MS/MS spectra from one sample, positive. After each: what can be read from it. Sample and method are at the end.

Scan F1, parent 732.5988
87.0431 4 C4H7O2+
184.0726 4
254.2516 8
254.2822 3
266.2825 20 C18H36N+
280.3002 8
284.2953 20
285.2976 5
286.2709 5
298.3112 8
302.3028 10 C18H40NO2+
313.2791 4
326.3053 5
534.5248 13
535.5240 5
552.5334 68 C35H70NO3+ (C6H12O6 lost)
553.4809 3
553.5370 31
570.5447 100 C35H72NO4+ (C6H10O5 lost)
571.5510 36
572.5613 8
732.6026 11 C41H82NO9+ (precursor)
Result: Ion C41H82NO9+, likely [M+H]+ of C41H81NO9; structure open. Likely class: Sphingolipids. Estimated probability 0.97. Elutes at 12.4 min.

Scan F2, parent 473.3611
119.0840 11 C9H11+
122.1037 10
133.1029 17
147.1104 16
155.0118 17
161.1340 20
187.1478 11 C14H19+
191.1811 10
201.1601 26
221.1524 18 C14H21O2+
231.1751 16
233.1865 17
235.1642 17
247.1671 11 C16H23O2+
383.2862 12
409.3499 12
437.3383 100 C30H45O2+ (2 H2O lost)
438.3451 18
455.3493 87 C30H47O3+ (H2O lost)
456.3638 24
470.3007 9
473.3603 25 C30H49O4+ (precursor)
Result: The ion is C30H49O4+. Estimated probability 1.00. Elutes at 8.3 min.
Chance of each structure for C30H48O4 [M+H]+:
26% Echinocystic acid, CC1(C)CCC2(C(=O)O)C(O)CC3(C)C(=CCC4C5(C)CCC(O)C(C)(C)C5CCC43C)C2C1
5% oleanderolide, CC1(C)CCC23CCC4(C)C5(C)CCC6C(C)(C)C(O)CCC6(C)C5CC(O)C4(OC2=O)C3C1
69% none of these

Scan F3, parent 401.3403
85.1014 2
97.1022 2
99.1181 2
111.1173 4
125.1282 3
137.0585 100 C8H9O2+
138.0626 9
151.0788 3
163.0747 12 C10H11O2+
165.0899 3
177.0897 30 C11H13O2+
191.1074 15
263.2770 3
275.2011 4
277.2201 3
291.2318 2
319.2614 3
401.3397 11 C27H45O2+ (precursor)
Result: The ion is C27H45O2+. Likely class: Prenol lipids. Estimated probability 0.99. Elutes at 10.3 min.
Chance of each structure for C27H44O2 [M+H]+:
30% CC(=CCCC1(C)CCc2cc(O)cc(C)c2O1)CCCC(C)CCCC(C)C
70% none of these

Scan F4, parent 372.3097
82.9706 2
85.0281 17 C4H5O2+
85.1039 1
95.0848 1 C7H11+
97.0647 2 C6H9O+
99.0885 1
102.9505 1
113.0202 1
120.9069 2
167.0817 1
211.2066 4
215.1060 2
218.1012 2
241.1936 1 C18H25+ (C3H17NO4 lost)
301.1491 2
311.2144 2
313.2374 6
315.2347 2
339.2037 2
356.2649 1
370.2589 3
372.3097 100 C21H42NO4+ (precursor)
Result: The ion is C21H42NO4+. Likely class: Fatty Acyls. Estimated probability 0.99. Elutes at 7.1 min.

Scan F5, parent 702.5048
81.0670 5
123.1175 6
175.1420 5
179.1075 5
184.0710 8
224.1700 5
225.2173 7
264.2672 16 C18H34N+
282.2824 6
371.0963 5
430.2850 8
520.5095 6
561.4858 100 C36H65O4+ (C2H8NO4P lost)
562.4931 45 C32H69NO4P+ (C6H4O4 lost)
563.4875 9
564.5110 5
682.5506 5
683.5539 5
699.4641 5
699.5192 8
700.0024 5
702.5027 39 C38H73NO8P+ (precursor)
Result: The ion is C38H73NO8P+. Likely class: Glycerophospholipids. Estimated probability 0.99. Elutes at 12.7 min.

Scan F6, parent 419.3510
125.0613 4
141.0533 5 C7H9O3+
149.0234 2
153.0539 100 C8H9O3+
154.0572 4
419.3509 78 C27H47O3+ (precursor)
Result: Ion C27H47O3+, likely [M+H]+ of C27H46O3; structure open. Estimated probability 0.91. Elutes at 12.5 min.
Chance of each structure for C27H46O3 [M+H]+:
8% CCCCCCCCCCCCCCCCCCCCC1=CC(=O)C=C(OC)C1=O (in silico)
4% COc1c(O)cc(O)cc1CCC(C)CCCC(C)CCCC(C)CCC=C(C)C
88% none of these

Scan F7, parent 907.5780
216.0645 5 C12H10NO3+
282.2787 7 C18H36NO+
283.2823 4
302.3170 2
313.2723 78 C19H37O3+
313.3383 2
314.2757 9
393.2361 7 C21H33N2O5+
394.2414 3
436.2824 11 C28H38NO3+
437.2940 3
454.2895 100 C21H45NO7P+
455.2256 2
455.2952 31
907.5791 21 C42H89N2O14P2+ (precursor)
Result: The ion is C42H89N2O14P2+. Likely class: Glycerophospholipids. Estimated probability 1.00. Elutes at 7.5 min.

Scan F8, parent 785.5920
85.0655 5
120.0827 10
121.1001 6 C9H13+
135.1139 9
147.1151 8 C11H15+
159.1145 8
166.9266 6
207.0743 6
215.1741 5
221.0947 5 C16H13O+
247.1716 9
283.2611 5 C18H35O2+
339.2649 10
340.2600 6
357.2779 100 C24H37O2+
358.2825 22
371.2607 9
375.2874 41 C24H39O3+
376.2898 14
401.1441 6
451.2337 6
725.2592 5
Result: The ion is C48H81O8+. Estimated probability 0.99. Elutes at 6.2 min.

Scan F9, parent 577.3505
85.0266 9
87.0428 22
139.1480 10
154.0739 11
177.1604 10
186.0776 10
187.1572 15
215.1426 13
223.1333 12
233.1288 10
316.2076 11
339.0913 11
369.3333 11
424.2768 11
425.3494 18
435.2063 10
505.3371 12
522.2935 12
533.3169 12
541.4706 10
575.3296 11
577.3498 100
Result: No confident match or formula. Elutes at 11.0 min.

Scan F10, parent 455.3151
95.0855 10 C7H11+
119.0837 12
145.1013 11 C11H13+
159.1160 16 C12H15+
171.1163 9 C13H15+
175.1464 13 C13H19+
185.1310 15 C14H17+
187.1462 19 C14H19+
189.1627 10 C14H21+
203.1401 10
243.1352 12
249.1464 11 C15H21O3+
261.1472 22 C16H21O3+ (C13H22O lost)
271.1620 9
391.2946 11
409.3045 29
410.3213 9
425.3043 16 C28H41O3+ (CH2O lost)
426.3091 9 C28H42O3+•
437.3035 83 C29H41O3+ (H2O lost)
438.3108 20 C29H42O3+•
455.3151 100 C29H43O4+ (precursor)
Result: The ion is C29H43O4+. Estimated probability 1.00. Elutes at 5.5 min.

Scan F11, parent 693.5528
184.0765 7
266.2835 6 C18H36N+
282.2791 4
284.2912 3
308.2926 10 C20H38NO+
322.3205 2
326.3025 5 C20H40NO2+
327.3066 3
534.5233 8 C35H68NO2+ (C2H10NO5P lost)
535.5326 4
550.5131 10
551.5152 2
552.5360 100
553.5381 32
554.5497 5 C35H72NO3+ (C2H6NO4P lost)
555.5427 3
608.4047 2
691.4160 2
691.4653 3
691.5254 4
693.5562 29 C37H78N2O7P+ (precursor)
Result: The ion is C37H78N2O7P+. Likely class: Organic phosphoric acids and derivatives. Estimated probability 0.98. Elutes at 11.8 min.

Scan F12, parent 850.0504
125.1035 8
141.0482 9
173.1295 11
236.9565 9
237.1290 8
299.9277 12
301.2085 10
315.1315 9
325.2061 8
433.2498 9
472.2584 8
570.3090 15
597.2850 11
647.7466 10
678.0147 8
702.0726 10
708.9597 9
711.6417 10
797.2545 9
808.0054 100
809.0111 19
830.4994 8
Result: No confident match or formula. Elutes at 3.6 min.

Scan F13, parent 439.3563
95.0847 9 C7H11+
111.0797 5 C7H11O+
121.1006 9 C9H13+
133.1015 6 C10H13+
135.1163 6 C10H15+
139.1115 7 C9H15O+
149.1314 11 C11H17+
161.1320 10 C12H17+
175.1476 7 C13H19+
177.1629 6 C13H21+
195.1737 5 C13H23O+
201.1631 8 C15H21+
203.1772 6
207.1761 6
219.1736 13 C15H23O+
245.1895 30 C17H25O+ (C13H22O lost)
273.2221 6
299.2341 6
381.3144 6 C27H41O+ (C3H6O lost)
409.3461 9
421.3451 27 C30H45O+ (H2O lost)
439.3561 100 C30H47O2+ (precursor)
Result: The ion is C30H47O2+. Estimated probability 1.00. Elutes at 8.8 min.

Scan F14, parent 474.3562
95.0851 6 C7H11+
121.1015 6 C9H13+
135.1156 8 C10H15+
141.8686 5
145.0995 8 C11H13+
149.0921 6
175.1458 8
177.1602 6
198.0442 6
202.0618 4
223.1680 6 C14H23O2+
242.1523 5 C16H20NO+
263.2337 6
306.2819 24
307.2856 5
337.2738 100 C24H35N+•
338.2799 10
411.3194 6
439.3242 8
457.3331 25
458.3371 12
460.2846 15
Result: The ion is C29H48NO4+. Estimated probability 0.93. Elutes at 7.2 min.

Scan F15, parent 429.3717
121.1001 3 C9H13+
137.0979 3
149.0946 8 C10H13O+
163.1101 5 C11H15O+
165.0893 21 C10H13O2+
166.0927 4
167.0685 3
176.0886 2
177.0910 13 C11H13O2+
178.0932 2
179.1056 10 C11H15O2+
190.0977 3 C12H14O2+•
191.1060 10 C12H15O2+
201.1295 2
205.1229 7
219.1372 5 C14H19O2+
231.1341 3
233.1519 2 C15H21O2+ (C14H28 lost)
317.2433 2
427.3060 6
427.3594 5
429.3710 100 C29H49O2+ (precursor)
Result: The ion is C29H49O2+. Estimated probability 0.99. Elutes at 12.7 min.

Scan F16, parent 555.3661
95.0846 14 C7H11+
109.1007 8 C8H13+
119.0800 8
141.0866 6
151.1125 9
154.0611 9
163.1491 6
175.1490 7
181.0944 8
183.0633 6 C9H11O4+
195.1008 7 C11H15O3+
197.0807 100 C10H13O4+
231.1011 9 C14H15O3+
237.1085 13
261.1070 6
285.1514 7
371.0962 6
463.3169 7 C31H43O3+ (C3H8O3 lost)
519.3938 6
523.3329 9
537.3555 20 C34H49O5+ (H2O lost)
555.3668 50 C34H51O6+ (precursor)
Result: The ion is C34H51O6+. Estimated probability 0.95. Elutes at 11.0 min.

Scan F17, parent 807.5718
121.1023 11
189.1626 10 C14H21+
191.1768 9
201.1665 6
205.1949 11 C15H25+
336.1219 6
357.2771 8 C24H37O2+
358.2820 9
413.2672 95 C26H37O4+
414.2161 6
414.2661 14
415.2823 100 C26H39O4+
416.2852 35
417.2926 12
433.2928 20 C26H41O5+
434.3031 6
439.3575 13
607.9039 8
608.9208 8
787.5145 5
804.4625 6
805.5502 8
Result: The ion is C48H80NaO8+. Estimated probability 0.97. Elutes at 6.8 min.

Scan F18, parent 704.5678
184.0758 4
213.2095 3
240.2622 3
252.2680 14 C17H34N+
254.2419 3
266.2875 8
270.2773 24 C17H36NO+
271.2856 3
284.2911 4
285.2376 3
288.2909 4
488.4812 4
506.4926 19
507.4996 6
524.5038 60
525.5047 21
542.2761 3
542.5121 100 C33H68NO4+ (C6H10O5 lost)
543.5175 39
544.5200 4
701.4786 4
704.5629 11 C39H78NO9+ (precursor)
Result: Ion C39H78NO9+, likely [M+H]+ of C39H77NO9; structure open. Likely class: Sphingolipids. Estimated probability 0.92. Elutes at 11.7 min.

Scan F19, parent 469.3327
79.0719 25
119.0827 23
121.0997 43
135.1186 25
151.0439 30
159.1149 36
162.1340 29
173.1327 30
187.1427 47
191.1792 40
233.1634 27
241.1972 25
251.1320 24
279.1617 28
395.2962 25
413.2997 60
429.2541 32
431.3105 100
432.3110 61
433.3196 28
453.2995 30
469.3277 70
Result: No annotation. Elutes at 5.2 min.

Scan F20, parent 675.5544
121.1011 5 C9H13+
123.1159 9 C9H15+
135.1084 4
147.1143 5
158.1224 4
161.1142 5
175.1470 6 C13H19+
263.1996 4
282.2812 5
283.2596 8
340.2702 5
357.2771 100 C24H37O2+
358.2804 25
375.2857 13
535.4680 57 C34H63O4+ (C8H12O2 lost)
536.4772 16
639.5306 5 C42H71O4+ (2 H2O lost)
672.4551 20
672.5090 6
672.9632 13
673.4677 35
673.9689 19
Result: The ion is C42H75O6+. Estimated probability 0.92. Elutes at 12.5 min.

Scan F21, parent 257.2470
75.0429 2 C3H7O2+ (C13H26 lost)
83.0863 2
85.1013 5 C6H13+ (C10H20O2 lost)
89.0590 9
101.0585 2 C5H9O2+ (C11H24 lost)
103.0740 6 C5H11O2+ (C11H22 lost)
111.1207 1
135.1002 2
135.1162 1 C10H15+ (C6H18O2 lost)
143.1076 1
145.1209 2 C8H17O2+ (C8H16 lost)
163.1432 1
177.1551 1
187.1690 1 C11H23O2+ (C5H10 lost)
195.1767 1
201.1872 2
205.1768 1
206.8032 1
225.0999 1
237.2180 2
239.1436 1
257.2469 100 C16H33O2+ (precursor)
Result: The ion is C16H33O2+. May be an in-source fragment. Estimated probability 0.99. Elutes at 10.3 min.

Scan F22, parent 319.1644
132.0802 10 C9H10N+ (C8H13NO4 lost)
134.0585 17 C8H8NO+ (C9H15NO3 lost)
135.0669 4
136.0775 6
148.0746 74 C9H10NO+ (C8H13NO3 lost)
149.0804 13
166.0860 100 C9H12NO2+ (C8H11NO2 lost)
167.0884 5
176.0690 16 C10H10NO2+ (C7H13NO2 lost)
177.0747 3
194.0805 78 C10H12NO3+ (C7H11NO lost)
195.0842 12
231.1475 3
258.1112 3
259.1436 7 C15H19N2O2+ (C2H4O2 lost)
273.1582 23 C16H21N2O2+ (CH2O2 lost)
274.1580 4
291.1712 20
292.1750 3
301.1549 64
302.1551 16
319.1644 75 C17H23N2O4+ (precursor)
Result: Ion C17H23N2O4+, likely [M+H]+ of C17H22N2O4; structure open. Estimated probability 0.96. Elutes at 3.5 min.

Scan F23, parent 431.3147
95.0848 14 C7H11+
133.1006 9 C10H13+
141.0902 22 C8H13O2+
145.1003 15 C11H13+
159.1161 10 C12H15+
173.1321 18 C13H17+
175.1459 10
221.1525 10 C14H21O2+
239.1800 9
253.1955 17
254.1987 7
255.2119 12
271.2043 12 C19H27O+ (C8H16O3 lost)
283.2404 8 C21H31+ (C6H12O4 lost)
301.2530 7
377.2811 11 C27H37O+ (3 H2O lost)
395.2936 80 C27H39O2+ (2 H2O lost)
396.2930 20
413.3037 100 C27H41O3+ (H2O lost)
414.3066 24
429.2569 8
431.3124 29 C27H43O4+ (precursor)
Result: The ion is C27H43O4+. Likely class: Steroids and steroid derivatives. Estimated probability 1.00. Elutes at 4.5 min.

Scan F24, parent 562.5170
109.0940 2
202.1245 3
237.2359 2
247.2437 2
252.2673 8 C17H34N+
253.2743 3
264.2686 100
265.2709 17
282.2781 24 C18H36NO+
295.1511 2
310.3088 12 C20H40NO+
520.3763 3
526.4938 3
527.5041 3
533.4996 2
544.5108 32
545.5140 22 C36H67NO2+•
546.5043 3
548.4125 9
559.3846 10
559.5214 4
560.3817 6
Result: Lipid: Cer 18:1;O2/18:2 (C36H67NO3, [M+H]+). Double-bond positions are not determined. Elutes at 13.3 min.

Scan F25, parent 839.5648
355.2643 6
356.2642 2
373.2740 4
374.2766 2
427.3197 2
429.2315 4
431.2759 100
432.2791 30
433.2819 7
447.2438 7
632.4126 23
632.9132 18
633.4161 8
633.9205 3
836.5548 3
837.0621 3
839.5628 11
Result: Best ion formula, uncertain: C48H80NaO10+. Another ion of the same compound would help confirm this. Estimated probability 0.58. Elutes at 5.2 min.

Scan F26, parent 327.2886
81.0696 18 C6H9+
83.0853 51 C6H11+
95.0848 32 C7H11+
97.1007 48 C7H13+
109.1002 19 C8H13+
119.0868 14
121.0986 21
125.0959 16 C8H13O+
125.1321 21 C9H17+
135.1162 21 C10H15+ (C10H24O3 lost)
151.1095 17
163.1477 21 C12H19+ (C8H20O3 lost)
167.1427 17 C11H19O+ (C9H20O2 lost)
175.1468 31 C13H19+ (C7H20O3 lost)
179.1794 17 C13H23+ (C7H16O3 lost)
245.2235 73
246.2278 21
263.2360 100 C18H31O+ (C2H8O2 lost)
281.2464 75 C18H33O2+ (C2H6O lost)
282.2516 36
309.2766 15 C20H37O2+ (H2O lost)
327.2868 35 C20H39O3+ (precursor)
Result: The ion is C20H39O3+. Likely class: Fatty Acyls. Estimated probability 0.94. Elutes at 9.6 min.

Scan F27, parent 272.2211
90.0544 100 C3H8NO2+ (C12H22O lost)
91.0559 5
95.0856 11 C7H11+ (C8H19NO3 lost)
97.0633 6 C6H9O+ (C9H21NO2 lost)
107.0872 4
119.0850 4 C9H11+ (C6H19NO3 lost)
136.0741 3
139.1076 4
163.0769 4
167.1408 4
181.1558 5
184.1721 6
192.9583 3
205.0121 5
215.1885 5
217.0711 8
239.1597 5
241.1575 6
251.2299 4
255.2278 5
270.3143 4
272.2214 38 C15H30NO3+ (precursor)
Result: Ion C15H30NO3+, likely [M+H]+ of C15H29NO3; structure open. Likely class: Carboxylic acids and derivatives. Estimated probability 0.99. Elutes at 7.3 min.
Chance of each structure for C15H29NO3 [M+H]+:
26% N-Dodecanoyl-N-methylglycine, CCCCCCCCCCCC(=O)N(C)CC(=O)O
8% 2-(dodecanoylamino)propanoic acid, CCCCCCCCCCCC(=O)NC(C)C(=O)O
4% 3-(dodecanoylamino)propanoic acid, CCCCCCCCCCCC(=O)NCCC(=O)O
62% none of these

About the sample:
Sample origin: Mus musculus
MS platform: maXis
Data set: CalTech murine model autism study
Tags: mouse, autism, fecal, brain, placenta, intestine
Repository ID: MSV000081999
